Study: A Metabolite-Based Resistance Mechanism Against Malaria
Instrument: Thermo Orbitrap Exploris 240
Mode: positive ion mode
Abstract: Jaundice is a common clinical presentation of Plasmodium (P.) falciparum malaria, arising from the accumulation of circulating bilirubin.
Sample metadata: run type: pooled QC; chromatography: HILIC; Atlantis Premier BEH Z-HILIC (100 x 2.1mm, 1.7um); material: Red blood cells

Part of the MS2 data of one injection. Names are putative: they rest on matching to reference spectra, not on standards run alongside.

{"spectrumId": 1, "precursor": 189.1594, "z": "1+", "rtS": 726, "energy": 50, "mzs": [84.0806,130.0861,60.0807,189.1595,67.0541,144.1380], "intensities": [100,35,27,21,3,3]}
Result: [M+H]+, C9H20N2O2, C[N+](C)(C)CCCCC(N)C(=O)[O-], Nepsilon,nepsilon,nepsilon-trimethyllysine [level 2].
Peaks:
  60.0807 C3H10N+ protonated trimethylamine
  67.0541 C5H7+ (C4H14N2O2 lost)
  84.0806 C5H10N+ (C4H11NO2 lost)
  130.0861 C6H12NO2+ (C3H9N lost)
  144.1380 C8H18NO+ (CH3NO lost)
  189.1595 C9H21N2O2+ precursor

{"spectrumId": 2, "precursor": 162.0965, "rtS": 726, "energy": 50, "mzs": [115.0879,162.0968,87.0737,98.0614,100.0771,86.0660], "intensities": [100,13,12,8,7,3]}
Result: No annotation.

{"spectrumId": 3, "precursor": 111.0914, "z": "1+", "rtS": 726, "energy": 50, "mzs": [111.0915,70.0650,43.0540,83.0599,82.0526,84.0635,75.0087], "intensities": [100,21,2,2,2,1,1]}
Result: Composition C6H11N2+; not identified further.
Peaks:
  43.0540 C3H7+ (C3H4N2 lost)
  70.0650 C4H8N+ (C2H3N lost)
  83.0599 C4H7N2+ (C2H4 lost)
  111.0915 C6H11N2+ precursor

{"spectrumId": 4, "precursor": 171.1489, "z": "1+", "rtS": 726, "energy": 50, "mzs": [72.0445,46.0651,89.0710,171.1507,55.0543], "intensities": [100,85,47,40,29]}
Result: 3-Cyclohexyl-1,1-dimethylurea, CN(C)C(=O)NC1CCCCC1; C9H18N2O, [M+H]+. No standard was run. Likely class: Organic carbonic acids and derivatives.
Peaks:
  46.0651 C2H8N+ (C7H11NO lost)
  55.0543 C4H7+ (C5H12N2O lost)
  72.0445 C3H6NO+ (C6H13N lost)
  89.0710 C3H9N2O+ (C6H10 lost)
  171.1507 C9H19N2O+ precursor
Structure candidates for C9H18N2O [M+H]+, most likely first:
  3-Cyclohexyl-1,1-dimethylurea, CN(C)C(=O)NC1CCCCC1: 0.92
  not listed: 0.08

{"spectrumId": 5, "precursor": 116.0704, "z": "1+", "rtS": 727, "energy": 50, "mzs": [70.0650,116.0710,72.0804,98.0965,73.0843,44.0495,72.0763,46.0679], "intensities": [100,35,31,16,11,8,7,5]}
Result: Proline, O=C(O)C1CCCN1; C5H9NO2, [M+H]+. No standard was run. Likely class: Carboxylic acids and derivatives.
Peaks:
  44.0495 C2H6N+ (C3H4O2 lost)
  70.0650 C4H8N+ pyrrolinium (proline/pyrrolidine immonium)
  72.0804 C4H10N+ (CO2 lost)
  116.0710 C5H10NO2+ precursor
Structure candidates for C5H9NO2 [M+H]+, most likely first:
  Proline, O=C(O)C1CCCN1: 0.91
  not listed: 0.09

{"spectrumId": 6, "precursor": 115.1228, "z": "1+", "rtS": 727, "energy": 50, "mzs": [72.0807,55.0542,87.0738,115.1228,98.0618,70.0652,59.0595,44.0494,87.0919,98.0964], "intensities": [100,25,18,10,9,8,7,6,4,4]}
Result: Likely formula C6H14N2 ([M+H]+, ion C6H15N2+).
Peaks:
  44.0494 C2H6N+ (C4H9N lost)
  55.0542 C4H7+ (C2H8N2 lost)
  59.0595 C2H7N2+ (C4H8 lost)
  70.0652 C4H8N+ (C2H7N lost)
  72.0807 C4H10N+ (C2H5N lost)
  87.0919 C4H11N2+ (C2H4 lost)
  115.1228 C6H15N2+ precursor
Structure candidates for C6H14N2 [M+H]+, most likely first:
  2,4,5-trimethylimidazolidine, CC1NC(C)C(C)N1: 0.05
  2-methyl-1,3-diazepane, CC1NCCCCN1: 0.04
  N'-ethenylbutane-1,4-diamine, C=CNCCCCN: 0.04
  2-(aziridin-1-yl)-2-methylpropan-1-amine, CC(C)(CN)N1CC1: 0.03
  not listed: 0.84

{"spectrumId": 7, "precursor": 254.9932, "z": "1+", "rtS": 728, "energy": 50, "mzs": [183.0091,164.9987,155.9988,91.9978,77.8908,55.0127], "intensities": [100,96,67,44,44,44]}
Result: No annotation.

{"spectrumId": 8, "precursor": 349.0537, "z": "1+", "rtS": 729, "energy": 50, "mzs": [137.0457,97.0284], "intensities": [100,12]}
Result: Putatively Inosine-5'-monophosphate (C10H13N4O8P, [M+H]+): O=P(O)(O)OCC1OC(n2cnc3c(O)ncnc32)C(O)C1O.
Peaks:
  97.0284 C5H5O2+
  137.0457 C5H5N4O+ (*n1cnc2c(O)ncnc21)

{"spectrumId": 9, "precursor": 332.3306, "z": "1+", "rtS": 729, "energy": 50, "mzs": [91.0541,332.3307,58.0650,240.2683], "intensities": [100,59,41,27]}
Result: Composition C23H42N+; not identified further.
Peaks:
  58.0650 C3H8N+
  91.0541 C7H7+
  240.2683 C16H34N+ (C7H8 lost)
  332.3307 C23H42N+ precursor

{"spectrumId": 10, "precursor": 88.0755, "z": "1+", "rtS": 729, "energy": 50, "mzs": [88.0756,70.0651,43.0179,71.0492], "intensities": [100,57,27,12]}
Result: Likely formula C4H9NO ([M+H]+, ion C4H10NO+).
Peaks:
  43.0179 C2H3O+ (C2H7N lost)
  70.0651 C4H8N+ (H2O lost)
  71.0492 C4H7O+ (NH3 lost)
  88.0756 C4H10NO+ precursor
Structure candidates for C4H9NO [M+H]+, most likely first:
  3-aminobutan-2-one, CC(=O)C(C)N: 0.23
  4-iminobutan-2-ol, CC(O)CC=N: 0.03
  not listed: 0.74

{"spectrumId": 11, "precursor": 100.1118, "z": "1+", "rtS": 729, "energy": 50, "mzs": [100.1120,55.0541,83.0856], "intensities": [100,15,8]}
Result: Composition C6H14N+; not identified further.
Peaks:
  55.0541 C4H7+ (C2H7N lost)
  83.0856 C6H11+ (NH3 lost)
  100.1120 C6H14N+ precursor

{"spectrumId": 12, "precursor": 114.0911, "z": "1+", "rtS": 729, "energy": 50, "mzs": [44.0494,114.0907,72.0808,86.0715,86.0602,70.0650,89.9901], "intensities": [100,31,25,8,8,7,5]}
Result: Composition C6H12NO+; not identified further.
Peaks:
  44.0494 C2H6N+ (C4H6O lost)
  70.0650 C4H8N+ (C2H4O lost)
  72.0808 C4H10N+ (C2H2O lost)
  86.0602 C4H8NO+ (C2H4 lost)
  114.0907 C6H12NO+ precursor

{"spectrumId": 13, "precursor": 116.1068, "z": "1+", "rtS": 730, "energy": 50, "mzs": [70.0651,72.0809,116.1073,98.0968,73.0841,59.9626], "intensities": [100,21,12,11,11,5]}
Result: Composition C6H14NO+; not identified further.
Peaks:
  70.0651 C4H8N+ (C2H6O lost)
  72.0809 C4H10N+ (C2H4O lost)
  98.0968 C6H12N+ (H2O lost)
  116.1073 C6H14NO+ precursor

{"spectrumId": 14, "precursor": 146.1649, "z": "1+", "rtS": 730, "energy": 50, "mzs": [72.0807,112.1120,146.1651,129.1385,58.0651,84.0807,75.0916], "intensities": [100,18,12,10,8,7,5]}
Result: [M+H]+ of spermidine (C7H19N3); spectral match. C(CN)CNCCCCN.
Peaks:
  58.0651 C3H8N+ (C4H12N2 lost)
  72.0807 C4H10N+ (*CCCCN)
  75.0916 C3H11N2+ (C4H9N lost)
  129.1385 C7H17N2+ (NH3 lost)
  146.1651 C7H20N3+ precursor

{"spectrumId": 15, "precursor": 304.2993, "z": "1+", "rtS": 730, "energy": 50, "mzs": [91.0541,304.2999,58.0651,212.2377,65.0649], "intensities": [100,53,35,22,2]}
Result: [M]+ of C21H38N: Benzododecinium, CCCCCCCCCCCC[N+](C)(C)Cc1ccccc1, or an isomer much like it.
Peaks:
  58.0651 C3H8N+
  91.0541 C7H7+
  212.2377 C14H30N+ (C7H8 lost)
  304.2999 C21H38N+ precursor
Structure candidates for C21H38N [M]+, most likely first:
  Benzododecinium, CCCCCCCCCCCC[N+](C)(C)Cc1ccccc1: 0.97
  not listed: 0.03

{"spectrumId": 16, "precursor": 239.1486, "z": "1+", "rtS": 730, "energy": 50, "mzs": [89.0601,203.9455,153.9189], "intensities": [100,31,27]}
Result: Composition C10H23O6+; not identified further.
Peaks:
  89.0601 C4H9O2+ (C6H14O4 lost)
Structure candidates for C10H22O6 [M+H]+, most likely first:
  pentaethylene glycol, OCCOCCOCCOCCOCCO: 0.48
  not listed: 0.52

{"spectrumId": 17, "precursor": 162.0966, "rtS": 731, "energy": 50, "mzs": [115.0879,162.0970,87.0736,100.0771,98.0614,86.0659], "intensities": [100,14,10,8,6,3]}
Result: Unknown.

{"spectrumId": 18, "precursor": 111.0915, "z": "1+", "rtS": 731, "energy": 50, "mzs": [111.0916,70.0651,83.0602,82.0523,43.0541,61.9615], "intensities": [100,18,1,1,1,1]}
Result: Composition C6H11N2+; not identified further.
Peaks:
  43.0541 C3H7+ (C3H4N2 lost)
  70.0651 C4H8N+ (C2H3N lost)
  83.0602 C4H7N2+ (C2H4 lost)
  111.0916 C6H11N2+ precursor

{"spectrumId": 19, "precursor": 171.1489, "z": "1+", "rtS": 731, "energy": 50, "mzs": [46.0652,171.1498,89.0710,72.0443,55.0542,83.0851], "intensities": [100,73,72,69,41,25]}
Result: 3-Cyclohexyl-1,1-dimethylurea, CN(C)C(=O)NC1CCCCC1; C9H18N2O, [M+H]+. No standard was run.
Peaks:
  46.0652 C2H8N+ (C7H11NO lost)
  55.0542 C4H7+ (C5H12N2O lost)
  72.0443 C3H6NO+ (C6H13N lost)
  83.0851 C6H11+ (*C1CCCCC1)
  89.0710 C3H9N2O+ (C6H10 lost)
  171.1498 C9H19N2O+ precursor
Structure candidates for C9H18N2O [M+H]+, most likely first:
  3-Cyclohexyl-1,1-dimethylurea, CN(C)C(=O)NC1CCCCC1: 0.92
  not listed: 0.08

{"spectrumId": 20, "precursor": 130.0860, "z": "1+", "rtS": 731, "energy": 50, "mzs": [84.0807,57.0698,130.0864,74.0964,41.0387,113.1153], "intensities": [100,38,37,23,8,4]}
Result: Composition C6H12NO2+; not identified further. May be an in-source fragment.
Peaks:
  41.0387 C3H5+ (C3H7NO2 lost)
  57.0698 C4H9+ (C2H3NO2 lost)
  74.0964 C4H12N+ (C2O2 lost)
  84.0807 C5H10N+ (CH2O2 lost)
  130.0864 C6H12NO2+ precursor
